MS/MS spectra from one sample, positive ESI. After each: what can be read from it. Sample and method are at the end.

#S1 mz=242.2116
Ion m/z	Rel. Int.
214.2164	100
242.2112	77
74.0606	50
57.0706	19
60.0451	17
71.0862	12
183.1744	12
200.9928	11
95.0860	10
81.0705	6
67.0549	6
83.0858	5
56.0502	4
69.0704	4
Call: Composition C14H28NO2+; not identified further. Estimated probability 0.97. It comes off at 221 s.
Peak formulas, by exact mass: 56.0502 C3H6N+ | 57.0706 C4H9+ | 60.0451 C2H6NO+ | 67.0549 C5H7+ | 69.0704 C5H9+ | 71.0862 C5H11+ | 74.0606 C3H8NO+ | 81.0705 C6H9+ | 83.0858 C6H11+ | 95.0860 C7H11+ | 183.1744 C12H23O+ | 214.2164 C13H28NO+ | 242.2112 precursor

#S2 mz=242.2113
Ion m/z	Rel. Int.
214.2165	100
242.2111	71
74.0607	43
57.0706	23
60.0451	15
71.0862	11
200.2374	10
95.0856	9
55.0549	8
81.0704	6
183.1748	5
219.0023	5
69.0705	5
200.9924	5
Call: Composition C14H28NO2+; not identified further. Estimated probability 0.97. It comes off at 236 s.
Peak formulas, by exact mass: 55.0549 C4H7+ | 57.0706 C4H9+ | 60.0451 C2H6NO+ | 69.0705 C5H9+ | 71.0862 C5H11+ | 74.0607 C3H8NO+ | 81.0704 C6H9+ | 95.0856 C7H11+ | 183.1748 C12H23O+ | 214.2165 C13H28NO+ | 242.2111 precursor

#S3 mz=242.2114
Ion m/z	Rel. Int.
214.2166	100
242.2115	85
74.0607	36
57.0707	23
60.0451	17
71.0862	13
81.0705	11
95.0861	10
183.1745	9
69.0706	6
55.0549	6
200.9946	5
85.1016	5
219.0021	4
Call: Composition C14H28NO2+; not identified further. Estimated probability 0.97. It comes off at 248 s.
Peak formulas, by exact mass: 55.0549 C4H7+ | 57.0707 C4H9+ | 60.0451 C2H6NO+ | 69.0706 C5H9+ | 71.0862 C5H11+ | 74.0607 C3H8NO+ | 81.0705 C6H9+ | 85.1016 C6H13+ | 95.0861 C7H11+ | 183.1745 C12H23O+ | 214.2166 C13H28NO+ | 242.2115 precursor

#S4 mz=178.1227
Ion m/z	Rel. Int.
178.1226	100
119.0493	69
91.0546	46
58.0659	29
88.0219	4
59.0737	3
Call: Composition C11H16NO+; not identified further. Class: Benzene and substituted derivatives. Estimated probability 1.00. It comes off at 254 s.
Possible structures for C11H16NO [M]+ (probability): (3-formylphenyl)methyl-trimethylazanium, C[N+](C)(C)Cc1cccc(C=O)c1, p=34% | (2-formylphenyl)methyl-trimethylazanium, C[N+](C)(C)Cc1ccccc1C=O, p=27% | trimethyl(phenacyl)azanium, C[N+](C)(C)CC(=O)c1ccccc1, p=16% | (4-formylphenyl)methyl-trimethylazanium, C[N+](C)(C)Cc1ccc(C=O)cc1, p=4% | other, p=19%
Peak formulas, by exact mass: 58.0659 C3H8N+ | 91.0546 C7H7+ | 119.0493 C8H7O+ | 178.1226 precursor

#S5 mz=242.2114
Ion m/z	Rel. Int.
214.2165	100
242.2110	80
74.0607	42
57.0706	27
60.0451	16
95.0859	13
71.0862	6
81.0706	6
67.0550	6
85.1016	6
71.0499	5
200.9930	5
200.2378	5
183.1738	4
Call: Composition C14H28NO2+; not identified further. Estimated probability 0.97. It comes off at 265 s.
Peak formulas, by exact mass: 57.0706 C4H9+ | 60.0451 C2H6NO+ | 67.0550 C5H7+ | 71.0499 C4H7O+ | 71.0862 C5H11+ | 74.0607 C3H8NO+ | 81.0706 C6H9+ | 85.1016 C6H13+ | 95.0859 C7H11+ | 214.2165 C13H28NO+ | 242.2110 precursor

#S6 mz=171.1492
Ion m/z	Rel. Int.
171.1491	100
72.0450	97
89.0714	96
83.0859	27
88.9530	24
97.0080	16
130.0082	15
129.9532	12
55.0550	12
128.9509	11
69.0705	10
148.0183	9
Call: Likely formula C9H18N2O ([M+H]+, ion C9H19N2O+). Estimated probability 0.93. It comes off at 275 s.
Possible structures for C9H18N2O [M+H]+ (probability): 3-Cyclohexyl-1,1-dimethylurea, CN(C)C(=O)NC1CCCCC1, p=28% | other, p=72%
Peak formulas, by exact mass: 55.0550 C4H7+ | 69.0705 C5H9+ | 72.0450 C3H6NO+ | 83.0859 C6H11+ | 89.0714 C3H9N2O+ | 171.1491 precursor

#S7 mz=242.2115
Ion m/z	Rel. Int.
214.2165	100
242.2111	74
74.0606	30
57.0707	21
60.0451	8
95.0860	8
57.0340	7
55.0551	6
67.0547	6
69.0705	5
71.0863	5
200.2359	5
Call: Composition C14H28NO2+; not identified further. Estimated probability 0.97. It comes off at 276 s.
Peak formulas, by exact mass: 55.0551 C4H7+ | 57.0340 C3H5O+ | 57.0707 C4H9+ | 60.0451 C2H6NO+ | 67.0547 C5H7+ | 69.0705 C5H9+ | 71.0863 C5H11+ | 74.0606 C3H8NO+ | 95.0860 C7H11+ | 214.2165 C13H28NO+ | 242.2111 precursor

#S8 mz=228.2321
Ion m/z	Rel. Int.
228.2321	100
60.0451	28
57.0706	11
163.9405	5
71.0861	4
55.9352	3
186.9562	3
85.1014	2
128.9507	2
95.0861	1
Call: Likely formula C14H29NO ([M+H]+, ion C14H30NO+). Estimated probability 0.94. It comes off at 276 s.
Possible structures for C14H29NO [M+H]+ (probability): N-dodecylacetamide, CCCCCCCCCCCCNC(C)=O, p=48% | other, p=52%
Peak formulas, by exact mass: 57.0706 C4H9+ | 60.0451 C2H6NO+ | 71.0861 C5H11+ | 85.1014 C6H13+ | 95.0861 C7H11+ | 228.2321 precursor

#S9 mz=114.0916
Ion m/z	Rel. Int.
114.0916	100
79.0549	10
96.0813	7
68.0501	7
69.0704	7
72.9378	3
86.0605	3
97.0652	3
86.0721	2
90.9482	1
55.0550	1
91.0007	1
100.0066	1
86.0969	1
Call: Composition C6H12NO+; not identified further. Estimated probability 1.00. It comes off at 278 s.
Peak formulas, by exact mass: 55.0550 C4H7+ | 68.0501 C4H6N+ | 69.0704 C5H9+ | 79.0549 C6H7+ | 86.0605 C4H8NO+ | 86.0969 C5H12N+ | 96.0813 C6H10N+ | 97.0652 C6H9O+ | 114.0916 precursor

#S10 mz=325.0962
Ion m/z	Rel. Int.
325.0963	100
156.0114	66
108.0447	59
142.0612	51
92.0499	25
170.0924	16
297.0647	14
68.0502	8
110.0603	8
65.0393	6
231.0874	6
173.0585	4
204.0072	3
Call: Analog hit: sulfacytine | CCn1ccc(NS(=O)(=O)c2ccc(N)cc2)nc1=O | [M+H]+ | delta +30.0106 | +CH2O. Ion C13H17N4O4S+, neutral C13H16N4O4S. The formula is firmer than the structure. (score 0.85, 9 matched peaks). It comes off at 279 s.
Peak formulas, by exact mass: 65.0393 C5H5+ | 68.0502 C4H6N+ | 92.0499 C6H6N+ | 108.0447 C6H6NO+ | 110.0603 C6H8NO+ | 142.0612 C5H8N3O2+ | 156.0114 C6H6NO2S+ | 170.0924 C7H12N3O2+ | 325.0963 precursor

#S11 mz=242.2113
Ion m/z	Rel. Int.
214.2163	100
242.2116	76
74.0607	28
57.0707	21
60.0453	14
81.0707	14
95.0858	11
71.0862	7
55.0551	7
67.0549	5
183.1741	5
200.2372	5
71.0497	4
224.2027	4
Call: Composition C14H28NO2+; not identified further. Estimated probability 0.97. It comes off at 286 s.
Peak formulas, by exact mass: 55.0551 C4H7+ | 57.0707 C4H9+ | 60.0453 C2H6NO+ | 67.0549 C5H7+ | 71.0497 C4H7O+ | 71.0862 C5H11+ | 74.0607 C3H8NO+ | 81.0707 C6H9+ | 95.0858 C7H11+ | 183.1741 C12H23O+ | 214.2163 C13H28NO+ | 224.2027 C14H26NO+ | 242.2116 precursor

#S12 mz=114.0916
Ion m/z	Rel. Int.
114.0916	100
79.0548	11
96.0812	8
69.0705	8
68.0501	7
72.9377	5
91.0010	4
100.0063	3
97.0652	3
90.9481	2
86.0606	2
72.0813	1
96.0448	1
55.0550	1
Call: Composition C6H12NO+; not identified further. Estimated probability 1.00. It comes off at 288 s.
Peak formulas, by exact mass: 55.0550 C4H7+ | 68.0501 C4H6N+ | 69.0705 C5H9+ | 72.0813 C4H10N+ | 79.0548 C6H7+ | 86.0606 C4H8NO+ | 96.0812 C6H10N+ | 97.0652 C6H9O+ | 114.0916 precursor

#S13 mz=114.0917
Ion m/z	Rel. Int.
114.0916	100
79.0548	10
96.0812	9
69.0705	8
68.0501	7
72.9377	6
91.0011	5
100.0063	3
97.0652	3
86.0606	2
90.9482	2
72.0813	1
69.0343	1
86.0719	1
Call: Composition C6H12NO+; not identified further. Estimated probability 1.00. It comes off at 299 s.
Peak formulas, by exact mass: 68.0501 C4H6N+ | 69.0343 C4H5O+ | 69.0705 C5H9+ | 72.0813 C4H10N+ | 79.0548 C6H7+ | 86.0606 C4H8NO+ | 96.0812 C6H10N+ | 97.0652 C6H9O+ | 114.0916 precursor

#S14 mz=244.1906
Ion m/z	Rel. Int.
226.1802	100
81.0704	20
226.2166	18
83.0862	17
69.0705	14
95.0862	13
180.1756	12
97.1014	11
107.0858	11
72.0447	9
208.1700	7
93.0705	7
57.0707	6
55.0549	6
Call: Likely formula C13H25NO3 ([M+H]+, ion C13H26NO3+). Estimated probability 0.86. It comes off at 309 s.
Possible structures for C13H25NO3 [M+H]+ (probability): CN(C)C(=O)CCCCCCCCCC(=O)O (in silico), p=9% | N-Undecanoylglycine, CCCCCCCCCCC(=O)NCC(=O)O, p=4% | 12-formamidododecanoic acid, O=CNCCCCCCCCCCCC(=O)O, p=4% | 12-(methylamino)-12-oxododecanoic acid, CNC(=O)CCCCCCCCCCC(=O)O, p=3% | other, p=80%
Peak formulas, by exact mass: 55.0549 C4H7+ | 57.0707 C4H9+ | 69.0705 C5H9+ | 72.0447 C3H6NO+ | 81.0704 C6H9+ | 83.0862 C6H11+ | 93.0705 C7H9+ | 95.0862 C7H11+ | 97.1014 C7H13+ | 107.0858 C8H11+ | 180.1756 C12H22N+ | 208.1700 C13H22NO+ | 226.1802 C13H24NO2+

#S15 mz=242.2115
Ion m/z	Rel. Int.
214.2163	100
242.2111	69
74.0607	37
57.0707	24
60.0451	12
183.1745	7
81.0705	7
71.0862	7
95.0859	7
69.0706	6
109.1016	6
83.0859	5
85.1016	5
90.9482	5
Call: Composition C14H28NO2+; not identified further. Estimated probability 0.97. It comes off at 310 s.
Peak formulas, by exact mass: 57.0707 C4H9+ | 60.0451 C2H6NO+ | 69.0706 C5H9+ | 71.0862 C5H11+ | 74.0607 C3H8NO+ | 81.0705 C6H9+ | 83.0859 C6H11+ | 85.1016 C6H13+ | 95.0859 C7H11+ | 109.1016 C8H13+ | 183.1745 C12H23O+ | 214.2163 C13H28NO+ | 242.2111 precursor

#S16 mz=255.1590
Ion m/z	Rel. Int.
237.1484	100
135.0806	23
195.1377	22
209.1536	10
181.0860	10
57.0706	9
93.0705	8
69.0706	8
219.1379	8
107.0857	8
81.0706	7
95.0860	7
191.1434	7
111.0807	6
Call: Likely formula C14H22O4 ([M+H]+, ion C14H23O4+). Estimated probability 0.87. It comes off at 312 s.
Peak formulas, by exact mass: 57.0706 C4H9+ | 69.0706 C5H9+ | 81.0706 C6H9+ | 93.0705 C7H9+ | 95.0860 C7H11+ | 107.0857 C8H11+ | 111.0807 C7H11O+ | 135.0806 C9H11O+ | 181.0860 C10H13O3+ | 191.1434 C13H19O+ | 195.1377 C12H19O2+ | 209.1536 C13H21O2+ | 219.1379 C14H19O2+ | 237.1484 C14H21O3+

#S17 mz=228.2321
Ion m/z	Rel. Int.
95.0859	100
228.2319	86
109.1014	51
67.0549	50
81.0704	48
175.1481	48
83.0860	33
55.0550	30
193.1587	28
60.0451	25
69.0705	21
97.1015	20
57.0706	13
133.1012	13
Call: Likely formula C14H29NO ([M+H]+, ion C14H30NO+). Estimated probability 0.97. It comes off at 321 s.
Possible structures for C14H29NO [M+H]+ (probability): 2-aminotetradec-3-en-1-ol, CCCCCCCCCCC=CC(N)CO, p=27% | other, p=73%
Peak formulas, by exact mass: 55.0550 C4H7+ | 57.0706 C4H9+ | 60.0451 C2H6NO+ | 67.0549 C5H7+ | 69.0705 C5H9+ | 81.0704 C6H9+ | 83.0860 C6H11+ | 95.0859 C7H11+ | 97.1015 C7H13+ | 109.1014 C8H13+ | 228.2319 precursor

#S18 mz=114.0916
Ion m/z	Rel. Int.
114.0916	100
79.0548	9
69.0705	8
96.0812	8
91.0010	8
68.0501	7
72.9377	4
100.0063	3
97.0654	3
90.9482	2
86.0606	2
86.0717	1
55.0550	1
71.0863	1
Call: Composition C6H12NO+; not identified further. Estimated probability 1.00. It comes off at 321 s.
Peak formulas, by exact mass: 55.0550 C4H7+ | 68.0501 C4H6N+ | 69.0705 C5H9+ | 71.0863 C5H11+ | 79.0548 C6H7+ | 86.0606 C4H8NO+ | 96.0812 C6H10N+ | 97.0654 C6H9O+ | 114.0916 precursor

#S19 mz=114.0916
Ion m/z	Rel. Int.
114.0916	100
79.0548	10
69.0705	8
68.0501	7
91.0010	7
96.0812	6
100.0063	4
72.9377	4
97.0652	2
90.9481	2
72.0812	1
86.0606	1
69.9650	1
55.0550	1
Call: Composition C6H12NO+; not identified further. Estimated probability 1.00. It comes off at 332 s.
Peak formulas, by exact mass: 55.0550 C4H7+ | 68.0501 C4H6N+ | 69.0705 C5H9+ | 72.0812 C4H10N+ | 79.0548 C6H7+ | 86.0606 C4H8NO+ | 96.0812 C6H10N+ | 97.0652 C6H9O+ | 114.0916 precursor

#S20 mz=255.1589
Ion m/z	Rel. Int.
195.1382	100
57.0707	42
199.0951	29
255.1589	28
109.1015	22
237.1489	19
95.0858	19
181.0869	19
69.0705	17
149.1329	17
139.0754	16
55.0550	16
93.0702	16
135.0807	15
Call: Composition C14H23O4+; not identified further. Estimated probability 0.97. It comes off at 336 s.
Peak formulas, by exact mass: 55.0550 C4H7+ | 57.0707 C4H9+ | 69.0705 C5H9+ | 93.0702 C7H9+ | 95.0858 C7H11+ | 109.1015 C8H13+ | 135.0807 C9H11O+ | 139.0754 C8H11O2+ | 149.1329 C11H17+ | 181.0869 C10H13O3+ | 195.1382 C12H19O2+ | 237.1489 C14H21O3+ | 255.1589 precursor

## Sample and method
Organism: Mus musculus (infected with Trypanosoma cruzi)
MS platform: Q Exactive
Preparation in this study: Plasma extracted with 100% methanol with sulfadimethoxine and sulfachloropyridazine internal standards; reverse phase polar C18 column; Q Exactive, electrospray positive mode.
Method: polar C18, positive mode, Q Exactive
Health: acute Chagas disease
Material: blood plasma
Treatment: vehicle
Latitude and longitude as deposited: 35.19 N, 97.44 W
Extract: methanol (100%)
Study: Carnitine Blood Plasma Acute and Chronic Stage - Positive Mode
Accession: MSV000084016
